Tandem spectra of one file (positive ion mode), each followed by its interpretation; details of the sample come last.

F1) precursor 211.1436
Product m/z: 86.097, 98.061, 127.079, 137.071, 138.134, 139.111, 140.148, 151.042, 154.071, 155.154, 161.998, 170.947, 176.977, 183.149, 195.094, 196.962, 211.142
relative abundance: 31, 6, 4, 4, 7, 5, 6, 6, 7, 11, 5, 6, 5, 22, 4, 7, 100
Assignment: Ion formula C11H19N2O2+; adduct and structure open. tR 195 s.
Possible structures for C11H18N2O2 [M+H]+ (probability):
- Cyclo(proline-leucine), CC(C)CC1NC(=O)C2CCCN2C1=O 17%
- not listed 83%
Peak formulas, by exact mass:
- 86.097 C5H12N+
- 98.061 C5H8NO+
- 137.071 C7H9N2O+
- 139.111 C9H15O+
- 155.154 C9H19N2+
- 183.149 C10H19N2O+
- 211.142 precursor

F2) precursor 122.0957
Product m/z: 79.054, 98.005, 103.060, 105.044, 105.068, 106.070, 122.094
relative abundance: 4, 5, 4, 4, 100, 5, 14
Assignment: Ion formula C8H12N+; adduct and structure open. Likely class: Benzene and substituted derivatives. tR 221 s.
Peak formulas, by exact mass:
- 105.068 C8H9+

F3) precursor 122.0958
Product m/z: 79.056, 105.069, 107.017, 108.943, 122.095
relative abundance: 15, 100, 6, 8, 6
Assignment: Ion formula C8H12N+; adduct and structure open. tR 245 s.
Peak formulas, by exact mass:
- 79.056 C6H7+
- 105.069 C8H9+
- 122.095 precursor

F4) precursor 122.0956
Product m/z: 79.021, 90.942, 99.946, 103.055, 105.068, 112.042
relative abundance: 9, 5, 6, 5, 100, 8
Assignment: Ion formula C8H12N+; adduct and structure open. tR 266 s.
Peak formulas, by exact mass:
- 105.068 C8H9+

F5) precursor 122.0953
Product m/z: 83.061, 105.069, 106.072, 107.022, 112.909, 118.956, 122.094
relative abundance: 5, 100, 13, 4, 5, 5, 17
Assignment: Ion formula C8H12N+; adduct and structure open. tR 267 s.
Peak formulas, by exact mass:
- 105.069 C8H9+

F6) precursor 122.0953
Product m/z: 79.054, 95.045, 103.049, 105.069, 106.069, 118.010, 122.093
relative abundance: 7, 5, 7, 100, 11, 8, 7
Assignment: Ion formula C8H12N+; adduct and structure open. tR 297 s.
Peak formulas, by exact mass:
- 79.054 C6H7+
- 105.069 C8H9+

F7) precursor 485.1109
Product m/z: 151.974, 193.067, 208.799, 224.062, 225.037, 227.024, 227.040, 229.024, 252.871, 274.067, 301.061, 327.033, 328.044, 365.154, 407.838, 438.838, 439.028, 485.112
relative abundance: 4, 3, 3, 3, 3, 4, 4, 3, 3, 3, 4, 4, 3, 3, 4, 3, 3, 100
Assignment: Ion formula C23H21F3N2NaO3S+; adduct and structure open. This ion alone may not settle the call. tR 367 s.
Peak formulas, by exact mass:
- 328.044 C17H11FNO3S+
- 485.112 precursor

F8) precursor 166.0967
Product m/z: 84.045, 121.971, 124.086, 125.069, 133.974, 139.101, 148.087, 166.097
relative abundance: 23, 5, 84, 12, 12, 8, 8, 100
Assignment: Ion C8H12N3O+, likely [M+H]+ of C8H11N3O; structure open. tR 496 s.
Possible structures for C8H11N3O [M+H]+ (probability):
- CC(=O)Nc1cnc(C)nc1C (in silico) 7%
- N-(2,5-dimethylpyrimidin-4-yl)acetamide, CC(=O)Nc1nc(C)ncc1C (in silico) 7%
- N-(4,6-dimethylpyrimidin-2-yl)acetamide, CC(=O)Nc1nc(C)cc(C)n1 6%
- 1-(4,6-dimethyl-1,3,5-triazin-2-yl)propan-2-one, CC(=O)Cc1nc(C)nc(C)n1 6%
- N-(2,6-dimethylpyrimidin-4-yl)acetamide, CC(=O)Nc1cc(C)nc(C)n1 (in silico) 3%
- not listed 71%
Peak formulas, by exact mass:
- 84.045 C4H6NO+
- 124.086 C6H10N3+
- 125.069 C6H9N2O+
- 148.087 C8H10N3+
- 166.097 precursor

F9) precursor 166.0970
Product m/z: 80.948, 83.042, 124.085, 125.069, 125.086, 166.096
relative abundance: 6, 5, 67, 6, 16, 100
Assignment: Ion C8H12N3O+, likely [M+H]+ of C8H11N3O; structure open. tR 496 s.
Possible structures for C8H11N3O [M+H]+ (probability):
- N-(4,6-dimethylpyrimidin-2-yl)acetamide, CC(=O)Nc1nc(C)cc(C)n1 5%
- N-(2,5-dimethylpyrimidin-4-yl)acetamide, CC(=O)Nc1nc(C)ncc1C (in silico) 5%
- not listed 90%
Peak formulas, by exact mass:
- 124.085 C6H10N3+
- 125.069 C6H9N2O+
- 166.096 precursor

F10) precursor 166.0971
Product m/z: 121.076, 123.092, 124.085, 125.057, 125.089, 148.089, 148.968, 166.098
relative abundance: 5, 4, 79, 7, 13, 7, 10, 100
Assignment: Ion C8H12N3O+, likely [M+H]+ of C8H11N3O; structure open. tR 527 s.
Possible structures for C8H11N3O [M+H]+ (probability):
- N-(4,6-dimethylpyrimidin-2-yl)acetamide, CC(=O)Nc1nc(C)cc(C)n1 5%
- N-(2,5-dimethylpyrimidin-4-yl)acetamide, CC(=O)Nc1nc(C)ncc1C (in silico) 5%
- not listed 90%
Peak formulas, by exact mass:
- 121.076 C7H9N2+
- 123.092 C7H11N2+
- 124.085 C6H10N3+
- 166.098 precursor

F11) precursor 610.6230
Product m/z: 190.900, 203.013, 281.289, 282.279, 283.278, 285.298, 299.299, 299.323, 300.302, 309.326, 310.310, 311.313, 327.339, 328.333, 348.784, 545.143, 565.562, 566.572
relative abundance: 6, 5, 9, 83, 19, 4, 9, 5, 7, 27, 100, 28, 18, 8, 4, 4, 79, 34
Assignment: Ion formula C38H80N3O2+; adduct and structure open. This ion alone may not settle the call. tR 574 s.
Peak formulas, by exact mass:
- 282.279 C18H36NO+
- 300.302 C17H38N3O+
- 309.326 C20H41N2+
- 310.310 C20H40NO+
- 327.339 C20H43N2O+
- 328.333 C19H42N3O+
- 565.562 C36H73N2O2+

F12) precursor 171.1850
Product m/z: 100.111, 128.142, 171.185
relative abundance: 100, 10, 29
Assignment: Ion C10H23N2+, likely [M+H]+ of C10H22N2; structure open. tR 600 s.
Peak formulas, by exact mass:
- 100.111 C6H14N+
- 128.142 C8H18N+
- 171.185 precursor

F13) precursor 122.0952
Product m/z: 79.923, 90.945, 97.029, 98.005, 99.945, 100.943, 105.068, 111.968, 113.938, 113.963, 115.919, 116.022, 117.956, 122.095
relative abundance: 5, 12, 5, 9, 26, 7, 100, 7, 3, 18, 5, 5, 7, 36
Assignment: Ion formula C8H12N+; adduct and structure open. tR 623 s.
Peak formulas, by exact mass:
- 105.068 C8H9+
- 122.095 precursor

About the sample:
Species named by the depositors: Escherichia coli
Mass spectrometer: maXis 4G
Medium: tryptic soy broth
Material: culture supernatant
Extract: solid-phase extraction, methanol eluate
Study: AMG Bloom Attack
MassIVE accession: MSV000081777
